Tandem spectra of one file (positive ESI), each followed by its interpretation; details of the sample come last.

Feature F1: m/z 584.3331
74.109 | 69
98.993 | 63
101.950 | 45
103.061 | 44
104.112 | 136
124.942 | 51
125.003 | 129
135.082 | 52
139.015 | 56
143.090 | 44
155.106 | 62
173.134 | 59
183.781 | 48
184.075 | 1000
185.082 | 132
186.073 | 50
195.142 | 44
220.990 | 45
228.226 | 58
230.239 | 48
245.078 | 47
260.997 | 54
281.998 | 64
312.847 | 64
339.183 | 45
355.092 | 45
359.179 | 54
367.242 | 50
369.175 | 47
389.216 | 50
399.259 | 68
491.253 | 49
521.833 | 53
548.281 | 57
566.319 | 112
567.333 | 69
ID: Ion formula C30H51NO8P+; adduct and structure open. Class: Glycerophospholipids. tR 5.7 min.
Peaks:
- 139.015 C3H8O4P+
- 155.106 C9H15O2+
- 184.075 C12H10NO+
- 245.078 C7H18O7P+
- 355.092 C16H20O7P+

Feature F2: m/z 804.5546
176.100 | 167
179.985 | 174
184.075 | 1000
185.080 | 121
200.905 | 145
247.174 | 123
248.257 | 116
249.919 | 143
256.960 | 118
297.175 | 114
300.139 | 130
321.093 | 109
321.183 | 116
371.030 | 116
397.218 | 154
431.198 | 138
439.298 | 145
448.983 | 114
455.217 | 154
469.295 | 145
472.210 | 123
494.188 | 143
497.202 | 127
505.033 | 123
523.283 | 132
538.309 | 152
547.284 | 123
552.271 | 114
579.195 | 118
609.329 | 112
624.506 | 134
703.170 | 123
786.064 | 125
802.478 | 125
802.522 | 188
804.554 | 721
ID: Fragments are those of a phosphatidylcholine. Mass fits PC 38:7, C46H78NO8P, as [M+H]+. tR 8.4 min.
Peaks:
- 184.075 C12H10NO+
- 300.139 C21H18NO+
- 321.183 C15H30O5P+
- 397.218 C28H29O2+
- 455.217 C23H36O7P+
- 472.210 C22H35NO8P+
- 523.283 C28H44O7P+
- 538.309 C29H47O7P+•
- 547.284 C30H44O7P+
- 552.271 C28H43NO8P+
- 804.554 C46H79NO8P+ (precursor)

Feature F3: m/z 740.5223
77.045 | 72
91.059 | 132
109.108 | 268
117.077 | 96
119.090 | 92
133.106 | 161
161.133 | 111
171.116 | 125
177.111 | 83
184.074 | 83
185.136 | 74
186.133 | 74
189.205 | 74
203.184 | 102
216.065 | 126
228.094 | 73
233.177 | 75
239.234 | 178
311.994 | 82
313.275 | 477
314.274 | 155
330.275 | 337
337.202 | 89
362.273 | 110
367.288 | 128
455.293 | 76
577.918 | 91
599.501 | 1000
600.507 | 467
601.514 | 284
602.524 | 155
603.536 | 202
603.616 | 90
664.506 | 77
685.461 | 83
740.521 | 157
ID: Ion formula C41H75NO8P+; adduct and structure open. Class: Glycerophospholipids. tR 10.0 min.
Peaks:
- 161.133 C12H17+
- 184.074 C5H15NO4P+
- 216.065 C12H10NO3+
- 313.275 C19H37O3+
- 337.202 C19H29O5+
- 367.288 C25H37NO+•
- 455.293 C25H44O5P+
- 599.501 C39H67O4+ loss of C2H8NO4P
- 603.536 C39H71O4+ loss of C2H4NO4P
- 664.506 C39H71NO5P+ loss of C2H4O3
- 740.521 C41H75NO8P+ (precursor)

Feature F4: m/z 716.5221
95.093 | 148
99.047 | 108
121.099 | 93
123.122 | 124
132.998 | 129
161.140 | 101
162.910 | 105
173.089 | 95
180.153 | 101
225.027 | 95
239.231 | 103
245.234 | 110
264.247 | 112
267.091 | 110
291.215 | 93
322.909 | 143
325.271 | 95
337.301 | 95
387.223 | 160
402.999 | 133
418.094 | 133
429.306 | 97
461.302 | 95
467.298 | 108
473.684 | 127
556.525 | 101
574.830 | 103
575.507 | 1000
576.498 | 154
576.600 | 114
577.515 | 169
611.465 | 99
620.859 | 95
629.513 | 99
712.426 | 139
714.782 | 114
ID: Lipid: PE 34:2 (C39H74NO8P, [M+H]+). tR 10.5 min.
Peaks:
- 291.215 C15H31O5+
- 461.302 C24H46O6P+
- 575.507 C37H67O4+ loss of C2H8NO4P
- 576.498 C36H66NO4+ loss of C3H9O4P

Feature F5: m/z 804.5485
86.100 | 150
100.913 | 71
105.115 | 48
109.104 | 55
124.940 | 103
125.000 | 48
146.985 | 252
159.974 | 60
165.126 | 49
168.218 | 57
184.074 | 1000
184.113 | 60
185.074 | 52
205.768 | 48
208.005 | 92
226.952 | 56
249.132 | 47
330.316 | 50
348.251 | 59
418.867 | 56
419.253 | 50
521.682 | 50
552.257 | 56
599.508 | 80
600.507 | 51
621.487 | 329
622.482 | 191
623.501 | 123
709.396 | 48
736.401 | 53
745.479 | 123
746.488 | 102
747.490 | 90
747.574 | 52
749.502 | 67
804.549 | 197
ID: Ion formula C44H80NNaO8P+; adduct and structure open. Class: Glycerophospholipids. tR 13.2 min.
Peaks:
- 146.985 C4H4O4P+
- 165.126 C9H18NaO+
- 184.074 C5H15NO4P+
- 184.113 C13H14N+
- 330.316 C23H40N+
- 419.253 C19H41NaO6P+
- 600.507 C33H72NNaO4P+
- 745.479 C41H71NaO8P+ loss of C3H9N
- 746.488 C41H72NaO8P+•
- 747.490 C41H73NaO8P+ loss of C3H7N
- 804.549 C44H80NNaO8P+ (precursor)

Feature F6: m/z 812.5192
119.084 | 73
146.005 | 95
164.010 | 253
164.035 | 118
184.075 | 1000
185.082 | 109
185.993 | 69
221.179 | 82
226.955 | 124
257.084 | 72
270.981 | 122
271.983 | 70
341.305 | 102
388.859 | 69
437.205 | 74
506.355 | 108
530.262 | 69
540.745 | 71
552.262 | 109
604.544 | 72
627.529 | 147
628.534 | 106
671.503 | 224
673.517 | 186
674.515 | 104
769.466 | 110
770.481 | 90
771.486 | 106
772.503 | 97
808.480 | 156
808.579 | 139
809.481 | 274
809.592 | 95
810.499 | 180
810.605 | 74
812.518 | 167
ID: Precursor ion composition C47H75NO8P+; no structure assigned. tR 13.2 min.
Peaks:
- 164.035 C8H6NO3+
- 184.075 C12H10NO+
- 341.305 C21H41O3+
- 604.544 C42H70NO+
- 671.503 C45H67O4+ loss of C2H8NO4P
- 673.517 C45H69O4+ loss of C2H6NO4P
- 769.466 C44H68NO8P+•
- 771.486 C44H70NO8P+•
- 812.518 C47H75NO8P+ (precursor)

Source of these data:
Organism or sample type: Mus musculus
Mass spectrometer: maXis
Extract: ethanol-water (9:1)
Genotype: germ free
Method: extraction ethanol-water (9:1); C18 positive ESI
Health: healthy
Sex: female
Project: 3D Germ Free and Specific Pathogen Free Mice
Tags: mouse
Accession: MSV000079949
